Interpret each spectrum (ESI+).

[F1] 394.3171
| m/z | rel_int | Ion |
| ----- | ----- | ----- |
| 57.033 | 999 | C3H5O+ |
| 157.123 | 846 | C9H17O2+ |
| 115.075 | 523 | C6H11O2+ |
| 99.081 | 417 | C6H11O+ |
| 59.049 | 267 | C3H7O+ |
| 81.070 | 155 | C6H9+ |
| 117.091 | 149 | C6H13O2+ |
| 193.050 | 113 |  |
| 194.053 | 92 |  |
| 97.065 | 76 | C6H9O+ |
| 189.055 | 75 |  |
| 79.054 | 75 | C6H7+ |
| 149.023 | 53 |  |
| 231.160 | 49 |  |
| 384.000 | 49 |  |
Call: C20H44NO6+; most likely C20H40O6 as [M+NH4]+. No structure assigned. Likely class: Organooxygen compounds. (p = 0.97). Eluted at 817 s.
Structure candidates for C20H40O6 [M+NH4]+, most likely first: 8% C=CCOCC(C)OCC(C)OCC(C)OCC(C)OCC(C)OCC (in silico); 4% C=CCOC(C)COC(C)COC(C)COC(C)COC(C)COCC (in silico); 88% other

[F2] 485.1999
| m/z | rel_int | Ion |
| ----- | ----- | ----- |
| 295.116 | 999 | C13H20NaO6+ |
| 299.111 | 631 | C12H20NaO7+ |
| 209.079 | 495 | C9H14NaO4+ |
| 195.063 | 416 | C8H12NaO4+ |
| 213.074 | 402 | C8H14NaO5+ |
| 381.153 | 398 | C17H26NaO8+ |
| 281.100 | 283 | C12H18NaO6+ |
| 485.201 | 176 | C21H34NaO11+ (precursor) |
| 385.148 | 155 | C16H26NaO9+ |
| 296.119 | 139 |  |
| 300.114 | 80 |  |
| 382.156 | 79 |  |
| 210.083 | 44 |  |
| 282.103 | 36 |  |
| 214.077 | 35 |  |
| 196.067 | 31 |  |
| 386.151 | 29 |  |
| 127.037 | 27 |  |
Call: C21H34NaO11+; most likely C21H34O11 as [M+Na]+. No structure assigned. Likely class: Carboxylic acids and derivatives. (p = 1.00). Eluted at 822 s.
Structure candidates for C21H34O11 [M+Na]+, most likely first: 23% COC(=O)CC(C)OC(=O)CC(C)OC(=O)CC(C)OC(=O)CC(C)OC(=O)CC(C)O (in silico); 77% other

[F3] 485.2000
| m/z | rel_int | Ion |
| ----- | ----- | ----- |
| 295.116 | 999 | C13H20NaO6+ |
| 299.111 | 628 | C12H20NaO7+ |
| 209.079 | 475 | C9H14NaO4+ |
| 213.074 | 396 | C8H14NaO5+ |
| 195.063 | 395 | C8H12NaO4+ |
| 381.153 | 382 | C17H26NaO8+ |
| 281.100 | 262 | C12H18NaO6+ |
| 485.201 | 167 | C21H34NaO11+ (precursor) |
| 385.148 | 158 | C16H26NaO9+ |
| 296.120 | 129 |  |
| 300.114 | 79 |  |
| 382.156 | 71 |  |
| 210.083 | 43 |  |
| 196.067 | 35 |  |
| 282.104 | 32 |  |
| 214.077 | 30 |  |
| 386.152 | 27 |  |
| 127.037 | 24 |  |
Call: C21H34NaO11+; most likely C21H34O11 as [M+Na]+. No structure assigned. Likely class: Carboxylic acids and derivatives. (p = 1.00). Eluted at 824 s.
Structure candidates for C21H34O11 [M+Na]+, most likely first: 23% COC(=O)CC(C)OC(=O)CC(C)OC(=O)CC(C)OC(=O)CC(C)OC(=O)CC(C)O (in silico); 77% other

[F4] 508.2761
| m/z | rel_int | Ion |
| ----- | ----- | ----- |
| 69.033 | 999 | C4H5O+ |
| 155.070 | 378 | C8H11O3+ |
| 87.044 | 252 | C4H7O2+ |
| 119.070 | 139 | C5H11O3+ |
| 173.081 | 117 | C8H13O4+ |
| 184.073 | 114 | C9H12O4+• |
| 101.060 | 108 | C5H9O2+ |
| 205.108 | 61 | C9H17O5+ |
| 104.107 | 55 |  |
| 70.037 | 53 |  |
| 105.055 | 43 | C4H9O3+ |
| 191.092 | 40 |  |
| 156.074 | 40 |  |
| 187.098 | 37 |  |
Call: The ion is C23H42NO11+. Likely class: Carboxylic acids and derivatives. (p = 0.94). Eluted at 825 s.

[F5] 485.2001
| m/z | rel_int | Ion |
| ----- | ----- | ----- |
| 295.116 | 999 | C13H20NaO6+ |
| 299.111 | 611 | C12H20NaO7+ |
| 209.079 | 463 | C9H14NaO4+ |
| 195.063 | 405 | C8H12NaO4+ |
| 381.153 | 393 | C17H26NaO8+ |
| 213.074 | 389 | C8H14NaO5+ |
| 281.100 | 260 | C12H18NaO6+ |
| 485.201 | 171 | C21H34NaO11+ (precursor) |
| 385.148 | 155 | C16H26NaO9+ |
| 296.119 | 138 |  |
| 300.114 | 80 |  |
| 382.156 | 75 |  |
| 210.082 | 42 |  |
| 282.104 | 34 |  |
| 196.067 | 34 |  |
| 214.077 | 32 |  |
| 386.151 | 28 |  |
| 127.037 | 23 |  |
Call: C21H34NaO11+; most likely C21H34O11 as [M+Na]+. No structure assigned. Likely class: Carboxylic acids and derivatives. (p = 0.99). Eluted at 831 s.
Structure candidates for C21H34O11 [M+Na]+, most likely first: 23% COC(=O)CC(C)OC(=O)CC(C)OC(=O)CC(C)OC(=O)CC(C)OC(=O)CC(C)O (in silico); 77% other

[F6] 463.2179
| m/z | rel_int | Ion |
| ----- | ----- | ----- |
| 69.033 | 999 | C4H5O+ |
| 87.044 | 195 | C4H7O2+ |
| 155.071 | 150 | C8H11O3+ |
| 101.059 | 90 | C5H9O2+ |
| 119.070 | 67 | C5H11O3+ |
| 173.080 | 40 | C8H13O4+ |
| 105.055 | 39 |  |
| 149.095 | 32 |  |
| 59.049 | 29 |  |
| 436.008 | 22 |  |
| 228.853 | 21 |  |
| 79.935 | 20 |  |
| 343.109 | 20 |  |
Call: The ion is C21H35O11+. Likely class: Carboxylic acids and derivatives. (p = 0.99). Eluted at 833 s.

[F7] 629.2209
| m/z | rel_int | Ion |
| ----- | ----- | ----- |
| 375.142 | 999 | C18H24NaO7+ |
| 277.069 | 617 | C12H14NaO6+ |
| 513.139 | 146 |  |
| 376.145 | 120 |  |
| 278.072 | 85 |  |
| 295.120 | 45 |  |
| 541.180 | 41 |  |
Call: C30H38NaO13+; most likely C30H38O13 as [M+Na]+. No structure assigned. (p = 0.98). Eluted at 838 s.

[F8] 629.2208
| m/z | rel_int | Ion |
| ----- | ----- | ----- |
| 375.142 | 999 | C18H24NaO7+ |
| 277.069 | 754 | C12H14NaO6+ |
| 513.138 | 187 | C24H26NaO11+ |
| 376.143 | 116 |  |
| 541.187 | 65 |  |
| 149.024 | 50 | C8H5O3+ |
| 278.076 | 50 |  |
| 514.154 | 43 |  |
| 156.103 | 40 |  |
| 135.082 | 38 |  |
| 121.101 | 38 |  |
Call: C30H38NaO13+; most likely C30H38O13 as [M+Na]+. No structure assigned. (p = 0.97). Eluted at 839 s.

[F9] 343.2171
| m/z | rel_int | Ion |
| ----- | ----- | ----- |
| 343.218 | 999 | C24H27N2+ (precursor) |
| 327.186 | 304 | C23H23N2+ |
| 328.194 | 277 | C23H24N2+• |
| 313.171 | 207 | C22H21N2+ |
| 329.201 | 90 | C23H25N2+ |
| 314.175 | 27 |  |
| 158.097 | 20 | C11H12N+ |
| 263.155 | 15 | C18H19N2+ |
| 287.155 | 14 | C20H19N2+ |
| 341.202 | 12 |  |
| 301.171 | 10 |  |
| 203.095 | 8 |  |
| 185.107 | 7 |  |
Call: The ion is C24H27N2+. (p = 0.99). Eluted at 842 s.

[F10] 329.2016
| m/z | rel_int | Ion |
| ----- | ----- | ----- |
| 329.201 | 999 | C23H25N2+ (precursor) |
| 314.178 | 205 | C22H22N2+• |
| 327.186 | 71 |  |
| 189.079 | 52 |  |
| 315.182 | 23 |  |
| 313.170 | 22 | C22H21N2+ |
| 158.097 | 21 | C11H12N+ |
Call: Ion formula probably C23H25N2+. (p = 0.87). Eluted at 842 s.

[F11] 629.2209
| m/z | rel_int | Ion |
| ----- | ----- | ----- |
| 513.138 | 999 | C24H26NaO11+ |
| 375.142 | 436 | C18H24NaO7+ |
| 277.069 | 293 | C12H14NaO6+ |
| 514.141 | 239 |  |
| 376.146 | 94 |  |
| 513.077 | 89 |  |
| 513.043 | 54 |  |
| 541.185 | 27 |  |
| 278.073 | 27 |  |
| 193.050 | 21 |  |
| 347.115 | 20 |  |
Call: C30H38NaO13+; most likely C30H38O13 as [M+Na]+. No structure assigned. (p = 0.98). Eluted at 848 s.

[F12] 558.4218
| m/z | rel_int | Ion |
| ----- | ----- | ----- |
| 59.049 | 999 | C3H7O+ |
| 117.091 | 619 | C6H13O2+ |
| 345.266 | 85 |  |
| 117.055 | 80 | C5H9O3+ |
| 175.133 | 77 | C9H19O3+ |
| 115.076 | 72 | C6H11O2+ |
| 57.033 | 68 | C3H5O+ |
| 383.319 | 67 |  |
| 165.148 | 59 |  |
| 131.071 | 56 | C6H11O3+ |
| 539.374 | 53 |  |
| 164.144 | 52 | C11H18N+ |
| 99.081 | 45 | C6H11O+ |
| 233.175 | 40 | C12H25O4+ |
| 121.101 | 37 |  |
| 454.208 | 35 |  |
| 96.081 | 30 |  |
| 162.129 | 30 |  |
| 87.044 | 30 |  |
| 439.120 | 29 |  |
Call: Best structure, with high confidence: PPG (9), CC(O)COC(C)COC(C)COC(C)COC(C)COC(C)COC(C)COC(C)COC(C)CO (C27H56O10, [M+NH4]+). Likely class: Organooxygen compounds. (p = 0.94). Eluted at 848 s.
Structure candidates for C27H56O10 [M+NH4]+, most likely first: 94% PPG (9), CC(O)COC(C)COC(C)COC(C)COC(C)COC(C)COC(C)COC(C)COC(C)CO; 6% other

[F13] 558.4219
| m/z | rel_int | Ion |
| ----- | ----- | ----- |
| 59.049 | 999 | C3H7O+ |
| 117.091 | 675 | C6H13O2+ |
| 117.055 | 130 | C5H9O3+ |
| 175.132 | 109 |  |
| 115.075 | 101 | C6H11O2+ |
| 136.111 | 64 |  |
| 57.033 | 54 | C3H5O+ |
| 484.931 | 45 |  |
| 343.401 | 45 |  |
| 69.070 | 38 |  |
| 394.351 | 37 |  |
Call: Best structure, with high confidence: PPG (9), CC(O)COC(C)COC(C)COC(C)COC(C)COC(C)COC(C)COC(C)COC(C)CO (C27H56O10, [M+NH4]+). Likely class: Organooxygen compounds. (p = 0.96). Eluted at 850 s.
Structure candidates for C27H56O10 [M+NH4]+, most likely first: 96% PPG (9), CC(O)COC(C)COC(C)COC(C)COC(C)COC(C)COC(C)COC(C)COC(C)CO; 4% other

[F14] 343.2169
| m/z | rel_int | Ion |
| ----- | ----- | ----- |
| 343.216 | 999 | C24H27N2+ (precursor) |
| 328.193 | 230 | C23H24N2+• |
| 327.186 | 226 | C23H23N2+ |
| 329.201 | 187 | C23H25N2+ |
| 313.171 | 109 | C22H21N2+ |
| 314.175 | 39 |  |
| 158.097 | 17 | C11H12N+ |
| 263.155 | 13 | C18H19N2+ |
| 287.156 | 10 |  |
| 341.202 | 10 |  |
| 301.171 | 9 |  |
| 203.095 | 7 |  |
| 172.113 | 5 |  |
Call: The ion is C24H27N2+. (p = 0.99). Eluted at 851 s.

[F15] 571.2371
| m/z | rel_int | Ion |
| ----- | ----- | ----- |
| 295.116 | 999 | C13H20NaO6+ |
| 281.100 | 631 | C12H18NaO6+ |
| 381.153 | 612 | C17H26NaO8+ |
| 195.063 | 445 | C8H12NaO4+ |
| 299.111 | 413 | C12H20NaO7+ |
| 213.074 | 382 | C8H14NaO5+ |
| 209.079 | 380 | C9H14NaO4+ |
| 313.127 | 287 | C13H22NaO7+ |
| 399.163 | 214 | C17H28NaO9+ |
| 467.190 | 161 | C21H32NaO10+ |
| 385.148 | 147 | C16H26NaO9+ |
| 367.137 | 124 | C16H24NaO8+ |
| 485.214 | 111 |  |
| 296.119 | 109 |  |
| 382.156 | 89 |  |
| 282.104 | 67 |  |
| 227.090 | 60 | C9H16NaO5+ |
| 300.114 | 50 |  |
| 314.131 | 38 |  |
| 471.186 | 36 |  |
| 196.067 | 34 |  |
| 381.112 | 33 |  |
| 295.075 | 32 |  |
| 210.082 | 30 |  |
| 295.088 | 29 |  |
| 468.194 | 27 |  |
| 381.092 | 27 |  |
| 400.166 | 26 |  |
| 386.151 | 22 |  |
| 368.142 | 21 |  |
Call: C25H40NaO13+; most likely C25H40O13 as [M+Na]+. No structure assigned. Likely class: Carboxylic acids and derivatives. (p = 0.96). Eluted at 853 s.
Structure candidates for C25H40O13 [M+Na]+, most likely first: 18% COC(=O)CC(C)OC(=O)CC(C)OC(=O)CC(C)OC(=O)CC(C)OC(=O)CC(C)OC(=O)CC(C)O (in silico); 4% CCC(O)C(=O)OC(CC)C(=O)OC(CC)C(=O)OC(CC)C(=O)OC(CC)C(=O)OC(CC)C(=O)OC; 78% other

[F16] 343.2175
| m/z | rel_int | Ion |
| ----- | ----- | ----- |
| 343.217 | 999 | C24H27N2+ (precursor) |
| 328.193 | 243 | C23H24N2+• |
| 327.186 | 221 | C23H23N2+ |
| 329.200 | 111 |  |
| 313.171 | 90 | C22H21N2+ |
| 314.174 | 26 |  |
| 158.097 | 19 | C11H12N+ |
| 263.155 | 13 | C18H19N2+ |
| 341.202 | 10 |  |
| 287.154 | 8 |  |
| 301.171 | 7 |  |
| 203.095 | 7 |  |
| 327.138 | 7 |  |
| 172.113 | 6 |  |
Call: The ion is C24H27N2+. (p = 0.99). Eluted at 858 s.
Structure candidates for C24H26N2 [M+H]+, most likely first: 36% CC1=CC(C)(C)Nc2ccc(Cc3ccc4nc(C)cc(C)c4c3)cc21; 64% other

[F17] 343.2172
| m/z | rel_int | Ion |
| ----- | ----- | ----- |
| 343.217 | 999 | C24H27N2+ (precursor) |
| 327.186 | 268 | C23H23N2+ |
| 328.193 | 263 | C23H24N2+• |
| 329.201 | 195 | C23H25N2+ |
| 313.170 | 114 | C22H21N2+ |
| 314.174 | 42 |  |
| 158.097 | 22 | C11H12N+ |
| 263.155 | 15 | C18H19N2+ |
| 341.202 | 11 |  |
| 287.155 | 11 | C20H19N2+ |
| 301.170 | 8 |  |
| 203.095 | 8 |  |
| 288.160 | 5 |  |
Call: The ion is C24H27N2+. (p = 0.99). Eluted at 859 s.

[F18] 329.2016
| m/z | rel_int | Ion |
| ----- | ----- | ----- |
| 329.202 | 999 | C23H25N2+ (precursor) |
| 314.178 | 187 | C22H22N2+• |
| 327.186 | 65 |  |
| 189.079 | 56 |  |
| 158.097 | 23 | C11H12N+ |
| 313.170 | 20 | C22H21N2+ |
| 315.182 | 13 |  |
Call: Ion formula probably C23H25N2+. (p = 0.87). Eluted at 860 s.

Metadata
Source given for the study: environmental samples
Instrument: Q Exactive
Preparation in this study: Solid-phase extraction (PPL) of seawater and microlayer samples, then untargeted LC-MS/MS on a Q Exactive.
This injection: extract: solid-phase extraction (PPL); setting: seaspray mesocosm; material: total organic matter
Dataset: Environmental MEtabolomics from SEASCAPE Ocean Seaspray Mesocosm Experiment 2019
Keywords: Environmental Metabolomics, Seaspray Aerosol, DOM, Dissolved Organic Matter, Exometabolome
